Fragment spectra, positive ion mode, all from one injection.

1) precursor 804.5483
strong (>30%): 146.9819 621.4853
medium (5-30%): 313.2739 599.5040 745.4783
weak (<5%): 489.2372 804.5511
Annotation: Likely formula C44H80NO8P ([M+Na]+, ion C44H80NNaO8P+). Likely class: Glycerophospholipids. RT 18.8 min.

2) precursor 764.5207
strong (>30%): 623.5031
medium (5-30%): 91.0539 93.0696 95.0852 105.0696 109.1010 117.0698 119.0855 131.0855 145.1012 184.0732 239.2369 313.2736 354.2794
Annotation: Composition C43H75NO8P+; not identified further. Likely class: Glycerophospholipids. RT 18.8 min.

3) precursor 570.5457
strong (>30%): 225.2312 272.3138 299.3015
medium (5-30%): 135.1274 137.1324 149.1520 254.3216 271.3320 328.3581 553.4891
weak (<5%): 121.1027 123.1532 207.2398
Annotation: No annotation. RT 22.7 min.

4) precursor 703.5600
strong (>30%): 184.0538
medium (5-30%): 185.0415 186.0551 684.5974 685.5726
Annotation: No confident match or formula. RT 16.5 min.

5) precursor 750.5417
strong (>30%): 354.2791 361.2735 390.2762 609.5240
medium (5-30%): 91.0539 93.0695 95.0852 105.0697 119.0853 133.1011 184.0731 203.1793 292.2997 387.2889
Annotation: Composition C43H77NO7P+; not identified further. Likely class: Glycerophospholipids. RT 20.0 min.

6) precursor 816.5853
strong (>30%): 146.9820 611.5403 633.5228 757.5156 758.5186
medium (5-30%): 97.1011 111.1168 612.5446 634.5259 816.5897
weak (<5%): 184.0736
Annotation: Likely formula C46H84NO7P ([M+Na]+, ion C46H84NNaO7P+). Likely class: Glycerophospholipids. RT 20.1 min.

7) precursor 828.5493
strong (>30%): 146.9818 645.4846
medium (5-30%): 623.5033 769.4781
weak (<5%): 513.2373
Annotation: Fragment formulas: 769.4781 C43H71NaO8P+, 623.5033 C41H67O4+, 146.9818 C2H5NaO4P+. Likely formula C46H80NO8P ([M+Na]+, ion C46H80NNaO8P+). Likely class: Glycerophospholipids. RT 18.3 min.

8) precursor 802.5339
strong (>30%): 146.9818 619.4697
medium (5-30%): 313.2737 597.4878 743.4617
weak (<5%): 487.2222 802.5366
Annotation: Main product ions: 743.4617 C41H69NaO8P+, 597.4878 C39H65O4+, 313.2737 C19H37O3+, 146.9818 C2H5NaO4P+. Likely formula C44H78NO8P ([M+Na]+, ion C44H78NNaO8P+). Likely class: Glycerophospholipids. RT 17.4 min.

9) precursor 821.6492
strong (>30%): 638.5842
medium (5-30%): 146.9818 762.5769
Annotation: Main product ions: 762.5769 C43H82NNaO6P+, 146.9818 C2H5NaO4P+. Likely formula C46H91N2O6P ([M+Na]+, ion C46H91N2NaO6P+). Likely class: Sphingolipids. RT 22.9 min.

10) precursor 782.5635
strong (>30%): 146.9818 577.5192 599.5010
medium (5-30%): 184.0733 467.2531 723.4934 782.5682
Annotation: Fragment formulas: 723.4934 C39H73NaO8P+, 577.5192 C37H69O4+, 146.9818 C2H5NaO4P+. [M+Na]+ of PC 34:1, C42H82NO8P. RT 20.4 min.

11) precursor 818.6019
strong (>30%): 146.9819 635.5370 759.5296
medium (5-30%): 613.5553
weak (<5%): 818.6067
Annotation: Fragments: 759.5296 C43H77NaO7P+, 613.5553 C41H73O3+, 146.9819 C2H5NaO4P+. Likely formula C46H86NO7P ([M+Na]+, ion C46H86NNaO7P+). Likely class: Glycerophospholipids. RT 21.8 min.

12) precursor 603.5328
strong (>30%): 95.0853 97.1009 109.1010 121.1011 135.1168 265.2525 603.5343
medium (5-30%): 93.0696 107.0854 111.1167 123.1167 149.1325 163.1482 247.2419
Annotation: Fragment formulas: 265.2525 C18H33O+, 135.1168 C10H15+, 121.1011 C9H13+, 109.1010 C8H13+, 97.1009 C7H13+, 95.0853 C7H11+. Likely formula C39H72O5 ([M+H-H2O]+, ion C39H71O4+). Likely class: Glycerolipids. RT 23.4 min.

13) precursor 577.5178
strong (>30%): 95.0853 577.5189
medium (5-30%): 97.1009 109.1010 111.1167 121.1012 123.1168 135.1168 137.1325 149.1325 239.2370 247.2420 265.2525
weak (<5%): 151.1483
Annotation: Composition C37H69O4+; not identified further. Likely class: Glycerolipids. RT 16.7 min.

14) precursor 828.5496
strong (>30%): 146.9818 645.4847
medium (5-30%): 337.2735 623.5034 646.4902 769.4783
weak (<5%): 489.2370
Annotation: Fragment formulas: 769.4783 C43H71NaO8P+, 623.5034 C41H67O4+, 337.2735 C21H37O3+, 146.9818 C2H5NaO4P+. Likely formula C46H80NO8P ([M+Na]+, ion C46H80NNaO8P+). Likely class: Glycerophospholipids. RT 17.4 min.

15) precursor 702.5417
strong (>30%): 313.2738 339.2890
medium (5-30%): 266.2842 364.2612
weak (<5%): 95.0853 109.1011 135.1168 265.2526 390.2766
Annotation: Likely formula C39H76NO7P ([M+H]+, ion C39H77NO7P+). Likely class: Glycerophospholipids. RT 21.8 min.

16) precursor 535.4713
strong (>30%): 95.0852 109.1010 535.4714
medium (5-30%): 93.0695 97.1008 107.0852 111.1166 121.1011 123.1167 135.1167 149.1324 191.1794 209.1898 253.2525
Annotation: Composition C34H63O4+; not identified further. Likely class: Glycerolipids. RT 18.0 min.

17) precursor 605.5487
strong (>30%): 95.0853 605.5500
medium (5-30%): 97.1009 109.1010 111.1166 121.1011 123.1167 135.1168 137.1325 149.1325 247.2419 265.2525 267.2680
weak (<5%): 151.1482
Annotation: Likely formula C39H74O5 ([M+H-H2O]+, ion C39H73O4+). Likely class: Glycerolipids. RT 18.6 min.

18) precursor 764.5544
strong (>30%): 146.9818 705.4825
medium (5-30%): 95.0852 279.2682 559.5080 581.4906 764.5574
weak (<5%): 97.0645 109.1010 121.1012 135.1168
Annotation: Main product ions: 705.4825 C39H71NaO7P+, 279.2682 C19H35O+, 146.9818 C2H5NaO4P+. Likely formula C42H80NO7P ([M+Na]+, ion C42H80NNaO7P+). Likely class: Glycerophospholipids. RT 20.0 min.

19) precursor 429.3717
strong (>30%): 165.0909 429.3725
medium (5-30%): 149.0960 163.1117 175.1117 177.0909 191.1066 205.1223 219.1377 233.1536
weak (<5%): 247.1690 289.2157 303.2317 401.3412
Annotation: Composition C29H49O2+; not identified further. Likely class: Prenol lipids. RT 16.1 min.

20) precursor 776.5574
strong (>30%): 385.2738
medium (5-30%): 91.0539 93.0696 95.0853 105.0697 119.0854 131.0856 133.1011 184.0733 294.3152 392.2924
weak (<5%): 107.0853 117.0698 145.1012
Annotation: Composition C45H79NO7P+; not identified further. Likely class: Glycerophospholipids. RT 21.6 min.

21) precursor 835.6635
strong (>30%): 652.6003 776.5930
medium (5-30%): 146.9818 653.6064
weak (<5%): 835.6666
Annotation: [M+Na]+ of SM 42:2;O2, C47H93N2O6P. RT 23.4 min.

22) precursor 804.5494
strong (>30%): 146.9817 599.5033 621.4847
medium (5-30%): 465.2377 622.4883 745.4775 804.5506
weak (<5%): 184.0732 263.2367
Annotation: Likely formula C44H80NO8P ([M+Na]+, ion C44H80NNaO8P+). Likely class: Glycerophospholipids. RT 17.6 min.

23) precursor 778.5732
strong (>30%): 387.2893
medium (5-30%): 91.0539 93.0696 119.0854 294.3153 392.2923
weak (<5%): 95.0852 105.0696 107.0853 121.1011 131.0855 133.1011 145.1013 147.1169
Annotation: Composition C45H81NO7P+; not identified further. Likely class: Glycerophospholipids. RT 22.4 min.

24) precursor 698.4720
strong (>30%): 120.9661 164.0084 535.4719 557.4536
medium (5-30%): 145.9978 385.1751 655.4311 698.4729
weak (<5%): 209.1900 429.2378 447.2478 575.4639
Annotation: Likely formula C36H70NO8P ([M+Na]+, ion C36H70NNaO8P+). Likely class: Glycerophospholipids. RT 18.1 min.

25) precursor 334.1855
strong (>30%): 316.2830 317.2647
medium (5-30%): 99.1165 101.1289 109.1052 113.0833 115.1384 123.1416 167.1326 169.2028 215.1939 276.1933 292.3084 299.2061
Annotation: Unassigned. RT 16.3 min.

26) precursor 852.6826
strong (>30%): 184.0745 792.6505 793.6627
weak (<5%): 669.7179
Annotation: [M+H]+ of PC O-42:4, C50H94NO7P (rule-based lipid annotation). RT 23.3 min.

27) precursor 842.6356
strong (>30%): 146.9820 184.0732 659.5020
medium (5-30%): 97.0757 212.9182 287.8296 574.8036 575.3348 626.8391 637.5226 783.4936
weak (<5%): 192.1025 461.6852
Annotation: Unassigned. RT 19.3 min.

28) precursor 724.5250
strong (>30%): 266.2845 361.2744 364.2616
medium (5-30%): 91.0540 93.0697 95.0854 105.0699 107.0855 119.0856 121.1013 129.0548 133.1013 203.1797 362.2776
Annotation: Fragments: 364.2616 C18H39NO4P+, 361.2744 C23H37O3+. Composition C41H75NO7P+; not identified further. Likely class: Glycerophospholipids. RT 20.2 min.

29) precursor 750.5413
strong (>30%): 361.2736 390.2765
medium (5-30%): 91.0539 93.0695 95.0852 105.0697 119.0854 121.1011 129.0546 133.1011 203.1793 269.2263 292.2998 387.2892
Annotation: Composition C43H77NO7P+; not identified further. Likely class: Glycerophospholipids. RT 20.4 min.

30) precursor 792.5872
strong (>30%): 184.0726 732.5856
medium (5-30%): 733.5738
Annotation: Lipid: PC O-38:6 (C46H82NO7P, [M+H]+). RT 19.5 min.

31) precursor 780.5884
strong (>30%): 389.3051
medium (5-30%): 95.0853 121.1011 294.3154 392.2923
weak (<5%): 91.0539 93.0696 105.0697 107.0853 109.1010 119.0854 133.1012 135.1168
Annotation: Fragment formulas: 392.2923 C20H43NO4P+, 389.3051 C25H41O3+. Composition C45H83NO7P+; not identified further. Likely class: Glycerophospholipids. RT 22.8 min.

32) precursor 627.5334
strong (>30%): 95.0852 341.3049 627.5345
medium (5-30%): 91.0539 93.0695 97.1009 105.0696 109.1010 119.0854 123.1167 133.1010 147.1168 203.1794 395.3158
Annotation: Composition C41H71O4+; not identified further. Likely class: Glycerolipids. RT 17.1 min.

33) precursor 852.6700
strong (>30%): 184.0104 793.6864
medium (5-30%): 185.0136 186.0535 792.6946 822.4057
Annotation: Unknown. RT 23.1 min.

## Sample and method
Source: Homo sapiens
Instrument: LTQ Velos ETD
Preparation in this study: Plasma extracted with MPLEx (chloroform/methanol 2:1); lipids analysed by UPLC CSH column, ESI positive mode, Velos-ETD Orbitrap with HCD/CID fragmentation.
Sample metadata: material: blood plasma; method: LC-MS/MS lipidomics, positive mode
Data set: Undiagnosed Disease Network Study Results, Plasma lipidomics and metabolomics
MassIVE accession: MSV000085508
